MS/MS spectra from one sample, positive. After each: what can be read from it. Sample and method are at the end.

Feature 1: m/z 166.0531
56.0506 (20, C3H6N+), 74.0246 (100, C2H4NO2+), 74.0611 (2, C3H8NO+), 75.0273 (26), 102.0557 (19, C4H8NO2+ (piece *CCC(N)C(=O)O)), 149.0272 (18, C5H9O3S+), 166.0539 (19, C5H12NO3S+ (precursor))
ID: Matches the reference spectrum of Methionine sulfoxide. Formula C5H11NO3S, ion [M+H]+, structure C[S+]([O-])CCC(N)C(=O)O. Regioisomers cannot be ruled out by MS2. Compound class: Organic acids and derivatives > Carboxylic acids and derivatives. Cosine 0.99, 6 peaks. It comes off at 691 s.

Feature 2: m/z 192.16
59.0501 (1, C3H7O+), 86.0609 (3), 98.0974 (5, C6H12N+), 107.9676 (7), 116.1078 (5, C6H14NO+), 128.0710 (1), 132.0659 (1), 146.0816 (5), 147.0456 (1), 156.1387 (8, C9H18NO+), 174.0761 (1), 174.1495 (35, C9H20NO2+), 175.1527 (1), 192.1602 (100, C9H22NO3+ (precursor))
ID: Tentative: Triisopropanolamine (C9H21NO3, [M+H]+), CC(O)CN(CC(C)O)CC(C)O, or a close isomer. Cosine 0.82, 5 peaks. It comes off at 326 s.

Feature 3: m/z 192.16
59.0501 (2, C3H7O+), 86.0610 (3), 98.0971 (6, C6H12N+), 107.9675 (2), 116.1074 (3, C6H14NO+), 146.0820 (1), 156.1393 (7, C9H18NO+), 163.0591 (1), 174.1495 (36, C9H20NO2+), 175.1536 (1), 192.1602 (100, C9H22NO3+ (precursor))
ID: Triisopropanolamine, C9H21NO3, [M+H]+, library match (level 2). SMILES CC(O)CN(CC(C)O)CC(C)O. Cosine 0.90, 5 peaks. It comes off at 315 s.

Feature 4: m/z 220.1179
72.0454 (5, C3H6NO+), 85.0656 (4, C5H9O+), 87.0811 (2, C5H11O+), 90.0558 (100, C3H8NO2+), 98.0245 (2, C4H4NO2+), 103.0761 (7, C5H11O2+ (piece *C(O)C(C)(C)CO)), 116.0347 (13, C4H6NO3+ (piece *C(=O)NCCC(=O)O)), 124.0759 (5, C7H10NO+), 142.0871 (4, C7H12NO2+), 149.0237 (6), 174.1139 (2, C8H16NO3+), 184.0976 (25, C9H14NO3+), 202.1079 (41, C9H16NO4+), 220.1185 (66, C9H18NO5+ (precursor))
ID: C9H17NO5, seen as [M+H]+. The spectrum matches pantothenic acid, O=C(O)CCNC(=O)C(O)C(C)(C)CO (MSI level 2). (Organic oxygen compounds > Organooxygen compounds). It comes off at 446 s.

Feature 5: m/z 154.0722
95.0502 (2), 109.0516 (2, C4H5N4+), 110.0357 (12, C4H4N3O+), 126.0781 (75), 127.0825 (2), 128.0459 (4), 136.0150 (2), 136.0624 (24, C5H6N5+), 137.0467 (2, C5H5N4O+), 154.0729 (100, C5H8N5O+ (precursor))
ID: Level 3: C5H7N5O | [M+H]+ | Nc1ncnc(N)c1NC=O or isomer. Class: Diazines. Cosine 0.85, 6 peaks. It comes off at 362 s.

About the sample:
Organism: Paenibacillus_sp
MS platform: Q Exactive
Preparation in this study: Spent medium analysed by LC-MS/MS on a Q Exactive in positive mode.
Strain: URHA0014
Material: spent medium
Treatment: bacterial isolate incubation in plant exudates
Method: Q Exactive, positive mode, LC-MS/MS
Data set: Avena isolates exudates uptake
MassIVE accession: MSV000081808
